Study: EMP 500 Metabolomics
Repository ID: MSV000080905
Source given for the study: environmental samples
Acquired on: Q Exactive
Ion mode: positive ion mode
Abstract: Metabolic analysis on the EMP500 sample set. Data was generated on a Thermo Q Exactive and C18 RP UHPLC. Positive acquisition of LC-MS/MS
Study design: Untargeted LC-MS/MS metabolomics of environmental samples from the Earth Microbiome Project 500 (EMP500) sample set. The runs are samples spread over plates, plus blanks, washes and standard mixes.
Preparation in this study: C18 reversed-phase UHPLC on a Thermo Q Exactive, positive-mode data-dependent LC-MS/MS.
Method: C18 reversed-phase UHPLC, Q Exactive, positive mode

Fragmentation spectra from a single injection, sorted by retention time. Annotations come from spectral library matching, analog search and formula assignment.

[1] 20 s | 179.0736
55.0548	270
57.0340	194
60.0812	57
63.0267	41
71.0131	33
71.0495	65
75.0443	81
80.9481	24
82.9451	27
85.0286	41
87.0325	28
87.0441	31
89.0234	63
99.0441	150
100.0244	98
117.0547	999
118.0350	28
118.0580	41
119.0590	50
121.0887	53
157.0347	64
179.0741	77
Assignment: [M+H]+ of C7H14O3S; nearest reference C[S+](C)CCC(O)CC(=O)[O-], or a close isomer.
Fragment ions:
179.0741 = C7H15O3S+ precursor
117.0547 = C5H9O3+ (C2H6S lost)
99.0441 = C5H7O2+ (C2H8OS lost)
89.0234 = C3H5O3+ (C4H10S lost)
87.0441 = C4H7O2+ (C3H8OS lost)
75.0443 = C3H7O2+
71.0495 = C4H7O+
71.0131 = C3H3O2+
63.0267 = C2H7S+
57.0340 = C3H5O+
55.0548 = C4H7+

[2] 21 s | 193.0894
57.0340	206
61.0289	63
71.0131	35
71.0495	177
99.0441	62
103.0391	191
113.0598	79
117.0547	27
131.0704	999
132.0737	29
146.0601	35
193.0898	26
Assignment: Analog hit: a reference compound | C[S+](C)CCC(O)CC(=O)[O-] | [M+H]+ | delta +14.0157 | +CH2. That gives C8H16O3S ([M+H]+). Likely change: one more CH2 (methylated form or homolog). The link is tentative.
Fragment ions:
193.0898 = C8H17O3S+ precursor
131.0704 = C6H11O3+ (C2H6S lost)
117.0547 = C5H9O3+ (C3H8S lost)
113.0598 = C6H9O2+ (C2H8OS lost)
103.0391 = C4H7O3+ (C4H10S lost)
99.0441 = C5H7O2+ (C3H10OS lost)
71.0495 = C4H7O+
71.0131 = C3H3O2+
61.0289 = C2H5O2+
57.0340 = C3H5O+

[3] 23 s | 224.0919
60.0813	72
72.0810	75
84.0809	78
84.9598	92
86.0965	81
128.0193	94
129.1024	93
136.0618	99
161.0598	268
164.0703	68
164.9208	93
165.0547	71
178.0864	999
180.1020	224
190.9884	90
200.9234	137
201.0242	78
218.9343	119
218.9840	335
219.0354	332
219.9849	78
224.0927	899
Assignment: Ion formula C11H14NO4+; adduct and structure open.
Possible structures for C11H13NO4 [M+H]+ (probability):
CC1(C(=O)O)NCCc2cc(O)c(O)cc21 (10%)
none of these (90%)
Fragment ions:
224.0927 = C11H14NO4+ precursor
180.1020 = C10H14NO2+ (CO2 lost)
178.0864 = C10H12NO2+ (CH2O2 lost)
165.0547 = C9H9O3+ (C2H5NO lost)
164.0703 = C9H10NO2+ (C2H4O2 lost)
161.0598 = C10H9O2+ (CH5NO2 lost)
84.0809 = C5H10N+
72.0810 = C4H10N+
60.0813 = C3H10N+

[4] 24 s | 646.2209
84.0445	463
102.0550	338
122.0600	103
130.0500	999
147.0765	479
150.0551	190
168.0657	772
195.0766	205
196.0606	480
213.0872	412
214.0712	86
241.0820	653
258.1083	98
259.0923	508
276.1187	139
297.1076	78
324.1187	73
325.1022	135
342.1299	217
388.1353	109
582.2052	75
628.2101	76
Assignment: Ion C25H36N5O15+, likely [M+H]+ of C25H35N5O15; structure open. Class: Carboxylic acids and derivatives.
Fragment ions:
628.2101 = C25H34N5O14+ (H2O lost)
582.2052 = C24H32N5O12+ (CH2O2 + H2O lost)
388.1353 = C15H22N3O9+
342.1299 = C14H20N3O7+
324.1187 = C14H18N3O6+
297.1076 = C13H17N2O6+
276.1187 = C10H18N3O6+
259.0923 = C10H15N2O6+
258.1083 = C10H16N3O5+
241.0820 = C10H13N2O5+
214.0712 = C9H12NO5+
213.0872 = C9H13N2O4+
196.0606 = C9H10NO4+
195.0766 = C9H11N2O3+
168.0657 = C8H10NO3+
150.0551 = C8H8NO2+
147.0765 = C5H11N2O3+
130.0500 = C5H8NO3+
122.0600 = C7H8NO+
102.0550 = C4H8NO2+
84.0445 = C4H6NO+

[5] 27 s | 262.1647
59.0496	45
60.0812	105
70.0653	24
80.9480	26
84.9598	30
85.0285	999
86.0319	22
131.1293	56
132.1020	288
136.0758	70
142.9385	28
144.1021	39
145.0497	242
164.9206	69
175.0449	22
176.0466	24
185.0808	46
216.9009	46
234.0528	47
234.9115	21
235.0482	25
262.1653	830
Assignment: Level 3: CAR 5:0;O | C12H23NO5 | [M+H]+.
Fragment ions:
262.1653 = C12H24NO5+ precursor
185.0808 = C9H13O4+ (C3H11NO lost)
145.0497 = C6H9O4+
136.0758 = C8H10NO+
132.1020 = C6H14NO2+
85.0285 = C4H5O2+
60.0812 = C3H10N+
59.0496 = C3H7O+

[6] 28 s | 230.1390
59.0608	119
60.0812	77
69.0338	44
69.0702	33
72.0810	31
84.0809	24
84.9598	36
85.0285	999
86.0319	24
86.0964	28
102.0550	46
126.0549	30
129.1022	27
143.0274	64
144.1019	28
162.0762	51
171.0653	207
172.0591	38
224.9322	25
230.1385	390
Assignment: Lipid: CAR 4:1 (C11H19NO4, [M+H]+).
Fragment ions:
230.1385 = C11H20NO4+ precursor
171.0653 = C8H11O4+ (C3H9N lost)
162.0762 = C6H12NO4+ (C5H8 lost)
102.0550 = C4H8NO2+
85.0285 = C4H5O2+
69.0338 = C4H5O+
60.0812 = C3H10N+

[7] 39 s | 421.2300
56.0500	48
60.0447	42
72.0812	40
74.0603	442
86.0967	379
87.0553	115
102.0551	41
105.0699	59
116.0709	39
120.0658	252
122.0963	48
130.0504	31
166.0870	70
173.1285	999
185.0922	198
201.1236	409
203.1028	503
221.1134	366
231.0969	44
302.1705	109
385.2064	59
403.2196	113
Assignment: Ion C17H33N4O8+, likely [M+H]+ of C17H32N4O8; structure open. Class: Polypeptides.
Possible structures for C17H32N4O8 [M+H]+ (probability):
CC(C)CC(NC(=O)C(N)CO)C(=O)NC(C(=O)NC(C(=O)O)C(C)O)C(C)O (in silico) (7%)
CCC(C)C(NC(=O)C(N)CO)C(=O)NC(C(=O)NC(C(=O)O)C(C)O)C(C)O (in silico) (5%)
none of these (88%)
Fragment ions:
403.2196 = C17H31N4O7+ (H2O lost)
302.1705 = C13H24N3O5+
231.0969 = C9H15N2O5+
221.1134 = C8H17N2O5+
203.1028 = C8H15N2O4+
201.1236 = C9H17N2O3+
185.0922 = C8H13N2O3+
173.1285 = C8H17N2O2+
166.0870 = C9H12NO2+
122.0963 = C8H12N+
120.0658 = C4H10NO3+
105.0699 = C8H9+
102.0551 = C4H8NO2+
87.0553 = C3H7N2O+
86.0967 = C5H12N+
74.0603 = C3H8NO+
60.0447 = C2H6NO+
56.0500 = C3H6N+

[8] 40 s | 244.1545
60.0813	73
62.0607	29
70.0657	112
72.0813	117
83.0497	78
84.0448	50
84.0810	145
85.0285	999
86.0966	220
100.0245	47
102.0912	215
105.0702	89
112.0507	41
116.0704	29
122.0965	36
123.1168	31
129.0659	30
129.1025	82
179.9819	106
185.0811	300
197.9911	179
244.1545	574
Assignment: CAR 5:1, C12H21NO4, [M+H]+; acylcarnitine by its class-specific fragments. The chain is known only by its carbons and double bonds.
Fragment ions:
244.1545 = C12H22NO4+ precursor
185.0811 = C9H13O4+ (C3H9N lost)
105.0702 = C8H9+
102.0912 = C5H12NO+
86.0966 = C5H12N+
85.0285 = C4H5O2+
84.0810 = C5H10N+
84.0448 = C4H6NO+
83.0497 = C5H7O+
72.0813 = C4H10N+
70.0657 = C4H8N+
60.0813 = C3H10N+

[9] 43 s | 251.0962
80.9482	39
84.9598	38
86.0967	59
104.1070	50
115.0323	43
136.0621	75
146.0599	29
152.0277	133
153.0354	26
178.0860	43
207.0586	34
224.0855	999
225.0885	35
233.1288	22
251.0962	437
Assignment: Formula only (level 4): C11H14N4OS, [M+H]+.
Fragment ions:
251.0962 = C11H15N4OS+ precursor
224.0855 = C10H14N3OS+ (HCN lost)
152.0277 = C6H6N3S+ (C5H9NO lost)
115.0323 = C4H7N2S+
86.0967 = C5H12N+

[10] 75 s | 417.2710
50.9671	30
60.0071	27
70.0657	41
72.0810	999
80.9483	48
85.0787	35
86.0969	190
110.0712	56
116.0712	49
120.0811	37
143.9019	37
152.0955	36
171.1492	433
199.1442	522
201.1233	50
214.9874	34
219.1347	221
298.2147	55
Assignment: Ion C19H37N4O6+, likely [M+H]+ of C19H36N4O6; structure open. Class: Polypeptides.
Possible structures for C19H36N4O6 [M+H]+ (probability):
CCC(C)C(NC(=O)C(NC(=O)C(N)C(C)C)C(C)C)C(=O)NC(CO)C(=O)O (in silico) (8%)
CC(C)CC(NC(=O)C(NC(=O)C(N)C(C)C)C(C)C)C(=O)NC(CO)C(=O)O (in silico) (3%)
none of these (89%)
Fragment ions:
219.1347 = C9H19N2O4+
201.1233 = C9H17N2O3+
199.1442 = C10H19N2O2+
171.1492 = C9H19N2O+
116.0712 = C5H10NO2+
110.0712 = C5H8N3+
86.0969 = C5H12N+
72.0810 = C4H10N+
70.0657 = C4H8N+

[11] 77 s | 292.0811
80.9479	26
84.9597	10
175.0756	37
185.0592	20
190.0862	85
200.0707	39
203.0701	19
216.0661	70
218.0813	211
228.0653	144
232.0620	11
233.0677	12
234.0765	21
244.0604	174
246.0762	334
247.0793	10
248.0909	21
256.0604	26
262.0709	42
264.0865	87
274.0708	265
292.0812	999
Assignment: Ion C14H14NO6+, likely [M+H]+ of C14H13NO6; structure open.
Possible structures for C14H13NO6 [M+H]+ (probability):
Lycoricidine, OC1=NC2C(=CC(O)C(O)C2O)c2cc3c(cc21)OCO3 (8%)
CCC1C(=O)OCc2c1c(C(=O)O)c1n(c2=O)CCC1=O (4%)
none of these (88%)
Fragment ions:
292.0812 = C14H14NO6+ precursor
274.0708 = C14H12NO5+ (H2O lost)
264.0865 = C13H14NO5+ (CO lost)
262.0709 = C13H12NO5+ (CH2O lost)
256.0604 = C14H10NO4+ (2 H2O lost)
248.0909 = C13H14NO4+ (CO2 lost)
246.0762 = C13H12NO4+ (CH2O2 lost)
244.0604 = C13H10NO4+ (CH4O2 lost)
234.0765 = C12H12NO4+ (C2H2O2 lost)
228.0653 = C13H10NO3+ (CH2O2 + H2O lost)
218.0813 = C12H12NO3+ (C2H2O3 lost)
216.0661 = C12H10NO3+ (C2H4O3 lost)
203.0701 = C12H11O3+ (C2H3NO3 lost)
200.0707 = C12H10NO2+ (C2H4O4 lost)
190.0862 = C11H12NO2+
185.0592 = C12H9O2+
175.0756 = C11H11O2+

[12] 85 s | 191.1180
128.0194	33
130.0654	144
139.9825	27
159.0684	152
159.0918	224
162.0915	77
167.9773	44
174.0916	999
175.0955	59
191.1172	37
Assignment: Ion C11H15N2O+, likely [M+H]+ of C11H14N2O; structure open. Class: Indoles and derivatives.
Fragment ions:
191.1172 = C11H15N2O+ precursor
174.0916 = C11H12NO+ (NH3 lost)
162.0915 = C10H12NO+ (CH3N lost)
159.0918 = C10H11N2+ (CH4O lost)
159.0684 = C10H9NO+•
130.0654 = C9H8N+ (C2H7NO lost)

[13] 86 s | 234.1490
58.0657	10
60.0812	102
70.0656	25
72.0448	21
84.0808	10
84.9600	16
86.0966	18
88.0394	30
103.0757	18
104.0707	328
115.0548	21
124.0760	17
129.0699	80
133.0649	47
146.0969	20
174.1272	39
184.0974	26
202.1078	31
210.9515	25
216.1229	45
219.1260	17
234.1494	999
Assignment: Ion formula C14H20NO2+; adduct and structure open.
Fragment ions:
234.1494 = C14H20NO2+ precursor
174.1272 = C12H16N+ (C2H4O2 lost)
146.0969 = C10H12N+ (C4H8O2 lost)
133.0649 = C9H9O+
129.0699 = C10H9+
124.0760 = C7H10NO+
115.0548 = C9H7+
104.0707 = C4H10NO2+
103.0757 = C5H11O2+
88.0394 = C3H6NO2+
86.0966 = C5H12N+
72.0448 = C3H6NO+
70.0656 = C4H8N+
60.0812 = C3H10N+

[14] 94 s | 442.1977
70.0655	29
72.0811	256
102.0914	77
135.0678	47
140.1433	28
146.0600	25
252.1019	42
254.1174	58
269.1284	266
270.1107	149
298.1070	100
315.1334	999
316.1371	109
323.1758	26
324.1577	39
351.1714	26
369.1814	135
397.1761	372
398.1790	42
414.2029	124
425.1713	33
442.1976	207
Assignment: Ion C23H28N3O6+, likely [M+H]+ of C23H27N3O6; structure open.
Possible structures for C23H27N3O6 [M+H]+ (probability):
CC(C)C1NC(=O)C(N)Cc2ccc(O)c(c2)Oc2ccc(cc2)CC(C(=O)O)NC1=O (in silico) (17%)
CCCC1NC(=O)C(N)Cc2ccc(O)c(c2)Oc2ccc(cc2)CC(C(=O)O)NC1=O (in silico) (3%)
none of these (80%)
Fragment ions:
442.1976 = C23H28N3O6+ precursor
414.2029 = C22H28N3O5+ (CO lost)
397.1761 = C22H25N2O5+ (CH3NO lost)
369.1814 = C21H25N2O4+ (C2H3NO2 lost)
315.1334 = C17H19N2O4+
298.1070 = C17H16NO4+
270.1107 = C13H18O6+•
269.1284 = C16H17N2O2+
254.1174 = C16H16NO2+
252.1019 = C16H14NO2+
102.0914 = C5H12NO+
72.0811 = C4H10N+

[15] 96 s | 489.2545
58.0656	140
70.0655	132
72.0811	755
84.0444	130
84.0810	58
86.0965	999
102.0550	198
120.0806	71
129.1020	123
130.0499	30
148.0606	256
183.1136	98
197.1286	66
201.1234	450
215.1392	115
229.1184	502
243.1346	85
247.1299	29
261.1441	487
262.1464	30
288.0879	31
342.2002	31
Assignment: Ion C21H37N4O9+, likely [M+H]+ of C21H36N4O9; structure open. Class: Polypeptides.
Fragment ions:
261.1441 = C11H21N2O5+
243.1346 = C11H19N2O4+
229.1184 = C10H17N2O4+
215.1392 = C10H19N2O3+
201.1234 = C9H17N2O3+
197.1286 = C10H17N2O2+
183.1136 = C9H15N2O2+
148.0606 = C5H10NO4+
129.1020 = C6H13N2O+
120.0806 = C8H10N+
102.0550 = C4H8NO2+
86.0965 = C5H12N+
84.0810 = C5H10N+
84.0444 = C4H6NO+
72.0811 = C4H10N+
70.0655 = C4H8N+
58.0656 = C3H8N+

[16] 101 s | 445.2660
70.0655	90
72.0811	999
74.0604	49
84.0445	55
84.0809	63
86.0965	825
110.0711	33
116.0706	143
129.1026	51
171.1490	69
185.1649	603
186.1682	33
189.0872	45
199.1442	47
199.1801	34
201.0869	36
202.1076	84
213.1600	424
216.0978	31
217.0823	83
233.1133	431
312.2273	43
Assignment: Ion C20H37N4O7+, likely [M+H]+ of C20H36N4O7; structure open.
Possible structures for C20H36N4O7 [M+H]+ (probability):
CC(C)CC(N)C(=O)NC(C(=O)NC(C(=O)NC(CC(=O)O)C(=O)O)C(C)C)C(C)C (in silico) (9%)
CC(C)CC(NC(=O)C(N)C(C)C)C(=O)NC(C(=O)NC(CC(=O)O)C(=O)O)C(C)C (in silico) (4%)
none of these (87%)
Fragment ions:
312.2273 = C16H30N3O3+
233.1133 = C9H17N2O5+
217.0823 = C8H13N2O5+
213.1600 = C11H21N2O2+
202.1076 = C9H16NO4+
199.1442 = C10H19N2O2+
189.0872 = C7H13N2O4+
185.1649 = C10H21N2O+
171.1490 = C9H19N2O+
129.1026 = C6H13N2O+
116.0706 = C5H10NO2+
86.0965 = C5H12N+
84.0809 = C5H10N+
84.0445 = C4H6NO+
74.0604 = C3H8NO+
72.0811 = C4H10N+
70.0655 = C4H8N+

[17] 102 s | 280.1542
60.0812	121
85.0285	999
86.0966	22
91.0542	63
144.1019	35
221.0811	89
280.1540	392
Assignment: Phenylacetyl-carnitine, C15H22NO4, [M]+, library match (level 2). SMILES C[N+](C)(C)CC(CC(=O)O)OC(=O)Cc1ccccc1.
Fragment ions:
280.1540 = C15H22NO4+ precursor
221.0811 = C12H13O4+ from *CC(CC(=O)O)OC(=O)Cc1ccccc1
144.1019 = C7H14NO2+
91.0542 = C7H7+ benzyl/tropylium
85.0285 = C4H5O2+ acylcarnitine marker
60.0812 = C3H10N+ protonated trimethylamine

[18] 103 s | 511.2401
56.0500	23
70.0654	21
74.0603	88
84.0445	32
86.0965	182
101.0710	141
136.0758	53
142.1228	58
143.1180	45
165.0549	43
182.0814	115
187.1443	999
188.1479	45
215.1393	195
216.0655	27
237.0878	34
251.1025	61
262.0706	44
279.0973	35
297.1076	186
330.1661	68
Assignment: Ion C23H35N4O9+, likely [M+H]+ of C23H34N4O9; structure open. Class: Polypeptides.
Fragment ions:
330.1661 = C14H24N3O6+
297.1076 = C13H17N2O6+
262.0706 = C13H12NO5+
251.1025 = C12H15N2O4+
215.1393 = C10H19N2O3+
187.1443 = C9H19N2O2+
182.0814 = C9H12NO3+
165.0549 = C9H9O3+
143.1180 = C7H15N2O+
142.1228 = C8H16NO+
136.0758 = C8H10NO+
101.0710 = C4H9N2O+
86.0965 = C5H12N+
74.0603 = C3H8NO+

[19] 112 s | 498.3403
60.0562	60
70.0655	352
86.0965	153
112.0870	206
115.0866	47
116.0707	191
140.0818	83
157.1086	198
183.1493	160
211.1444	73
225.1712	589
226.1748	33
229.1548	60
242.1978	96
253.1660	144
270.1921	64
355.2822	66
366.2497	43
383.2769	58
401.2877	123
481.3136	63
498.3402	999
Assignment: Ion C23H44N7O5+, likely [M+H]+ of C23H43N7O5; structure open.
Fragment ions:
498.3402 = C23H44N7O5+ precursor
481.3136 = C23H41N6O5+ (NH3 lost)
401.2877 = C18H37N6O4+ (C5H7NO lost)
383.2769 = C18H35N6O3+
366.2497 = C18H32N5O3+
355.2822 = C17H35N6O2+
270.1921 = C12H24N5O2+
253.1660 = C12H21N4O2+
242.1978 = C11H24N5O+
229.1548 = C11H21N2O3+
225.1712 = C11H21N4O+
211.1444 = C11H19N2O2+
183.1493 = C10H19N2O+
157.1086 = C6H13N4O+
140.0818 = C6H10N3O+
116.0707 = C5H10NO2+
115.0866 = C5H11N2O+
112.0870 = C5H10N3+
86.0965 = C5H12N+
70.0655 = C4H8N+

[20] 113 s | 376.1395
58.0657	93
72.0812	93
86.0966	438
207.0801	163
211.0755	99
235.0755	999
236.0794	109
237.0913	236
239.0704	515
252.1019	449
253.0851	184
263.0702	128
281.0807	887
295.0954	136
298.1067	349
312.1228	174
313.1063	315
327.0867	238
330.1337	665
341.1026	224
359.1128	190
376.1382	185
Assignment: Ion formula C19H22NO7+; adduct and structure open.
Fragment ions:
376.1382 = C19H22NO7+ precursor
359.1128 = C19H19O7+ (NH3 lost)
341.1026 = C19H17O6+ (H2O + NH3 lost)
330.1337 = C18H20NO5+ (CH2O2 lost)
327.0867 = C18H15O6+ (CH7NO lost)
313.1063 = C18H17O5+ (CH5NO2 lost)
312.1228 = C18H18NO4+ (CH2O2 + H2O lost)
298.1067 = C17H16NO4+ (C2H6O3 lost)
295.0954 = C18H15O4+ (CH7NO3 lost)
281.0807 = C17H13O4+ (C2H9NO3 lost)
263.0702 = C17H11O3+
253.0851 = C16H13O3+
252.1019 = C16H14NO2+
239.0704 = C15H11O3+
237.0913 = C16H13O2+
235.0755 = C16H11O2+
211.0755 = C14H11O2+
207.0801 = C15H11O+
86.0966 = C5H12N+
72.0812 = C4H10N+
58.0657 = C3H8N+

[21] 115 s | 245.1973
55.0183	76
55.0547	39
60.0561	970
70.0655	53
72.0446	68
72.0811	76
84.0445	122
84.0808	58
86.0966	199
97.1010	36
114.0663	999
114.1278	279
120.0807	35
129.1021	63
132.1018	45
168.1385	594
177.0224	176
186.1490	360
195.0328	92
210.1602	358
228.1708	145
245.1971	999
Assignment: Ion C11H25N4O2+, likely [M+H]+ of C11H24N4O2; structure open. Class: Carboxylic acids and derivatives.
Fragment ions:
245.1971 = C11H25N4O2+ precursor
228.1708 = C11H22N3O2+ (NH3 lost)
210.1602 = C11H20N3O+ (H2O + NH3 lost)
186.1490 = C10H20NO2+ (CH5N3 lost)
168.1385 = C10H18NO+ (CH7N3O lost)
132.1018 = C6H14NO2+
129.1021 = C6H13N2O+
114.1278 = C7H16N+
114.0663 = C4H8N3O+
86.0966 = C5H12N+
84.0808 = C5H10N+
84.0445 = C4H6NO+
72.0811 = C4H10N+
72.0446 = C3H6NO+
70.0655 = C4H8N+
55.0183 = C3H3O+

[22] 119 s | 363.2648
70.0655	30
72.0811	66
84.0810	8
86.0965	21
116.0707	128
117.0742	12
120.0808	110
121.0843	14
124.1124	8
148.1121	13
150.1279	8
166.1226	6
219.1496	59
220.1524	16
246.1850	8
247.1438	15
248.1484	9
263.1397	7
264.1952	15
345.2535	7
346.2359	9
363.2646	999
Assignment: Tentative composition C21H35N2O3+.
Fragment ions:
363.2646 = C21H35N2O3+ precursor
345.2535 = C21H33N2O2+ (H2O lost)
264.1952 = C16H26NO2+ (C5H9NO lost)
263.1397 = C14H19N2O3+
247.1438 = C14H19N2O2+
246.1850 = C16H24NO+
219.1496 = C13H19N2O+
166.1226 = C10H16NO+
150.1279 = C10H16N+
148.1121 = C10H14N+
124.1124 = C8H14N+
120.0808 = C8H10N+
116.0707 = C5H10NO2+
86.0965 = C5H12N+
84.0810 = C5H10N+
72.0811 = C4H10N+
70.0655 = C4H8N+

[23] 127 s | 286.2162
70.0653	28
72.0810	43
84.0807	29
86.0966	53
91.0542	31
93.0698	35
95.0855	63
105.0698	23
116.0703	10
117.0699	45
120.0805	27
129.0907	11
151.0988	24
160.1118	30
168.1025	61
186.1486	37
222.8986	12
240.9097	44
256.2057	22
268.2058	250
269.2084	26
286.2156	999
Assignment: Tentative composition C19H28NO+.
Possible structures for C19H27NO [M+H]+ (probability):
9-phenyl-2-pyrrolidin-1-ylbicyclo[3.3.1]nonan-9-ol, OC1(c2ccccc2)C2CCCC1C(N1CCCC1)CC2 (8%)
Neodihydrohistrionicotoxin, C#CC=CCC1CCCC2(CCCC(O)C2C=CC=C)N1 (5%)
none of these (87%)
Fragment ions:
286.2156 = C19H28NO+ precursor
268.2058 = C19H26N+ (H2O lost)
256.2057 = C18H26N+ (CH2O lost)
160.1118 = C11H14N+
120.0805 = C8H10N+
117.0699 = C9H9+
105.0698 = C8H9+
95.0855 = C7H11+
93.0698 = C7H9+
91.0542 = C7H7+
86.0966 = C5H12N+
84.0807 = C5H10N+
72.0810 = C4H10N+
70.0653 = C4H8N+

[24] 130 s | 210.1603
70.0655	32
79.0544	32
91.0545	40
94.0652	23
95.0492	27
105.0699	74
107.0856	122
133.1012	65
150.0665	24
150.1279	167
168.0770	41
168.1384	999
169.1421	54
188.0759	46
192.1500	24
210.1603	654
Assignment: Ion C11H20N3O+, likely [M+H]+ of C11H19N3O; structure open.
Fragment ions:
210.1603 = C11H20N3O+ precursor
168.1384 = C10H18NO+ (CH2N2 lost)
150.1279 = C10H16N+ (CH4N2O lost)
133.1012 = C10H13+ (CH7N3O lost)
107.0856 = C8H11+
105.0699 = C8H9+
91.0545 = C7H7+

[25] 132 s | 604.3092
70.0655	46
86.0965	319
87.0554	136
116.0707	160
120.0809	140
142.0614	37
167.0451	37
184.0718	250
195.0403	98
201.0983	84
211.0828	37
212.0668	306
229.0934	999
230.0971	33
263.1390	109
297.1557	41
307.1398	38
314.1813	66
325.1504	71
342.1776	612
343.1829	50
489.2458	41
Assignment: Ion C28H42N7O8+, likely [M+H]+ of C28H41N7O8; structure open. Class: Polypeptides.
Fragment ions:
489.2458 = C23H33N6O6+
342.1776 = C14H24N5O5+
325.1504 = C14H21N4O5+
263.1390 = C14H19N2O3+
229.0934 = C8H13N4O4+
212.0668 = C8H10N3O4+
201.0983 = C7H13N4O3+
195.0403 = C8H7N2O4+
184.0718 = C7H10N3O3+
120.0809 = C8H10N+
116.0707 = C5H10NO2+
87.0554 = C3H7N2O+
86.0965 = C5H12N+
70.0655 = C4H8N+
